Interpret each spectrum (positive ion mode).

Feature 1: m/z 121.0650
mass: 76.9015 ab: 0.02
mass: 77.0375 ab: 0.02 label: C6H5+ loss of C2H4O
mass: 79.0148 ab: 0.03
mass: 91.0533 ab: 0.12 label: C7H7+ loss of CH2O
mass: 92.9870 ab: 0.02
mass: 93.0698 ab: 0.10 label: C7H9+ loss of CO
mass: 103.0527 ab: 0.09 label: C8H7+ loss of H2O
mass: 105.0378 ab: 0.02
mass: 105.0730 ab: 0.02
mass: 108.0424 ab: 0.03
mass: 109.0386 ab: 0.03
mass: 111.0383 ab: 0.03
mass: 118.0332 ab: 0.03
mass: 121.0645 ab: 1.00 label: C8H9O+ (precursor)
Result: Composition C8H9O+; not identified further. RT = 2.9 min

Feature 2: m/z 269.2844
mass: 81.0709 ab: 0.20 label: C6H9+
mass: 83.0853 ab: 0.34 label: C6H11+
mass: 85.1020 ab: 0.43 label: C6H13+
mass: 95.0836 ab: 0.17
mass: 97.1010 ab: 1.00 label: C7H13+
mass: 110.1021 ab: 0.16
mass: 111.1162 ab: 0.46 label: C8H15+
mass: 125.1336 ab: 0.49 label: C9H17+
mass: 139.1478 ab: 0.23 label: C10H19+
mass: 151.8098 ab: 0.17
mass: 174.9782 ab: 0.19
mass: 179.1790 ab: 0.17
mass: 251.1368 ab: 0.16
mass: 252.2849 ab: 0.16
Result: Composition C18H37O+; not identified further. RT = 7.0 min

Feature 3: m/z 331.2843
mass: 81.0677 ab: 0.16
mass: 83.0845 ab: 0.13 label: C6H11+
mass: 85.0992 ab: 0.18
mass: 95.0868 ab: 0.21 label: C7H11+
mass: 109.1025 ab: 0.24 label: C8H13+
mass: 137.1341 ab: 0.16
mass: 139.1476 ab: 0.12
mass: 222.2359 ab: 0.12
mass: 239.2383 ab: 0.83 label: C16H31O+ loss of C3H8O3
mass: 241.2462 ab: 0.15
mass: 241.2957 ab: 0.13
mass: 258.2539 ab: 0.13
mass: 313.2736 ab: 1.00 label: C19H37O3+ loss of H2O
mass: 314.2770 ab: 0.24
Result: C19H38O4, [M+H]+: MG 16:0 or an isomer (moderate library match). Ambiguous: Ceratodictyol fits too. Compound class: monoacylglycerol. RT = 7.3 min

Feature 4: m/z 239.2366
mass: 81.0709 ab: 0.40 label: C6H9+
mass: 83.0857 ab: 0.69 label: C6H11+
mass: 88.0509 ab: 0.20
mass: 95.0849 ab: 1.00 label: C7H11+
mass: 97.1013 ab: 0.33 label: C7H13+
mass: 98.1070 ab: 0.19
mass: 109.1015 ab: 0.58 label: C8H13+
mass: 111.1349 ab: 0.22
mass: 112.1233 ab: 0.24
mass: 125.1359 ab: 0.25
mass: 137.1345 ab: 0.38
mass: 156.0486 ab: 0.18
mass: 222.0965 ab: 0.24
mass: 239.2376 ab: 0.19 label: C16H31O+ (precursor)
Result: Composition C16H31O+; not identified further. RT = 7.5 min

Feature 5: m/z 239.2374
mass: 81.0703 ab: 0.29 label: C6H9+
mass: 83.0850 ab: 0.48 label: C6H11+
mass: 85.1012 ab: 0.69 label: C6H13+
mass: 95.0853 ab: 1.00 label: C7H11+
mass: 96.0889 ab: 0.22
mass: 97.1008 ab: 0.29 label: C7H13+
mass: 99.1172 ab: 0.28 label: C7H15+
mass: 109.1008 ab: 0.95 label: C8H13+
mass: 110.1041 ab: 0.17
mass: 113.1337 ab: 0.12 label: C8H17+
mass: 123.1164 ab: 0.33 label: C9H15+
mass: 127.1477 ab: 0.16 label: C9H19+
mass: 151.1530 ab: 0.15
mass: 239.2365 ab: 0.27 label: C16H31O+ (precursor)
Result: Composition C16H31O+; not identified further. Class: Fatty Acyls. Possibly formed in the source. RT = 7.9 min

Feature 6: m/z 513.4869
mass: 81.0726 ab: 0.04
mass: 83.0822 ab: 0.04
mass: 95.0851 ab: 0.13 label: C7H11+
mass: 109.1011 ab: 0.07 label: C8H13+
mass: 123.1176 ab: 0.04 label: C9H15+
mass: 125.1316 ab: 0.04 label: C9H17+
mass: 137.1349 ab: 0.05
mass: 165.1647 ab: 0.05 label: C12H21+
mass: 221.2275 ab: 0.05 label: C16H29+
mass: 239.2374 ab: 1.00 label: C16H31O+
mass: 240.2410 ab: 0.20
mass: 257.2481 ab: 0.59 label: C16H33O2+
mass: 258.2520 ab: 0.12
mass: 275.2585 ab: 0.12 label: C16H35O3+
Result: Composition C32H65O4+; not identified further. RT = 7.9 min

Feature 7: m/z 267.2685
mass: 81.0697 ab: 0.38 label: C6H9+
mass: 83.0852 ab: 0.54 label: C6H11+
mass: 85.1011 ab: 0.57 label: C6H13+
mass: 89.0630 ab: 0.25
mass: 93.0714 ab: 0.24
mass: 95.0866 ab: 0.56 label: C7H11+
mass: 97.1004 ab: 0.67 label: C7H13+
mass: 109.1016 ab: 0.73 label: C8H13+
mass: 123.1162 ab: 0.68 label: C9H15+
mass: 126.9603 ab: 0.27
mass: 137.1325 ab: 1.00 label: C10H17+
mass: 151.1465 ab: 0.24
mass: 187.0041 ab: 0.34
mass: 190.0031 ab: 0.58
Result: Composition C18H35O+; not identified further. RT = 8.1 min

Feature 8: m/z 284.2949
mass: 85.1010 ab: 1.00 label: C6H13+
mass: 86.1039 ab: 0.15
mass: 99.1171 ab: 0.44 label: C7H15+
mass: 100.1194 ab: 0.18
mass: 113.1317 ab: 0.32 label: C8H17+
mass: 121.0653 ab: 0.08
mass: 127.1483 ab: 0.34 label: C9H19+
mass: 141.1631 ab: 0.34 label: C10H21+
mass: 155.1770 ab: 0.32
mass: 169.1953 ab: 0.29 label: C12H25+
mass: 183.2108 ab: 0.10 label: C13H27+
mass: 225.2543 ab: 0.11
mass: 279.9179 ab: 0.09
mass: 284.2988 ab: 0.09
Result: Composition C18H38NO+; not identified further. RT = 8.3 min

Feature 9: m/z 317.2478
mass: 107.0838 ab: 0.16
mass: 109.1006 ab: 0.23 label: C8H13+
mass: 111.1201 ab: 0.16
mass: 121.1006 ab: 0.40 label: C9H13+
mass: 122.1032 ab: 0.22
mass: 123.1172 ab: 0.75 label: C9H15+
mass: 135.1154 ab: 0.42 label: C10H15+
mass: 149.1323 ab: 0.25 label: C11H17+
mass: 150.1365 ab: 0.18
mass: 163.1489 ab: 0.14 label: C12H19+
mass: 181.1245 ab: 0.31
mass: 257.2271 ab: 1.00 label: C19H29+ loss of C2H4O2
mass: 257.2611 ab: 0.17
mass: 317.2456 ab: 0.70 label: C21H33O2+ (precursor)
Result: Composition C21H33O2+; not identified further. RT = 8.3 min.
Candidates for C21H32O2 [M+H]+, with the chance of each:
Methyl levopimarate, COC(=O)C1(C)CCCC2(C)C3CC=C(C(C)C)C=C3CCC12 (0.14)
COC(=O)C1(C)CCCC2(C)C3CCC(=C(C)C)C=C3CCC12 (0.10)
Methyl pimarate, C=CC1(C)C=C2CCC3C(C)(C(=O)OC)CCCC3(C)C2CC1 (0.06)
something else (0.70)

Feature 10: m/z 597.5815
mass: 257.2486 ab: 1.00 label: C16H33O2+
mass: 258.2513 ab: 0.20
mass: 275.2596 ab: 0.20 label: C16H35O3+
mass: 276.2623 ab: 0.06
mass: 299.2943 ab: 0.07 label: C19H39O2+
Result: Composition C38H77O4+; not identified further. Class: Fatty Acyls. RT = 9.4 min.
Candidates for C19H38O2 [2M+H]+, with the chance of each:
Isopropyl palmitate, CCCCCCCCCCCCCCCC(=O)OC(C)C (0.22)
something else (0.78)

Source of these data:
Source given for the study: Homo sapiens
Mass spectrometer: maXis
Method: UPLC-Q-TOF maXis positive mode
Material: personal beauty product
Study: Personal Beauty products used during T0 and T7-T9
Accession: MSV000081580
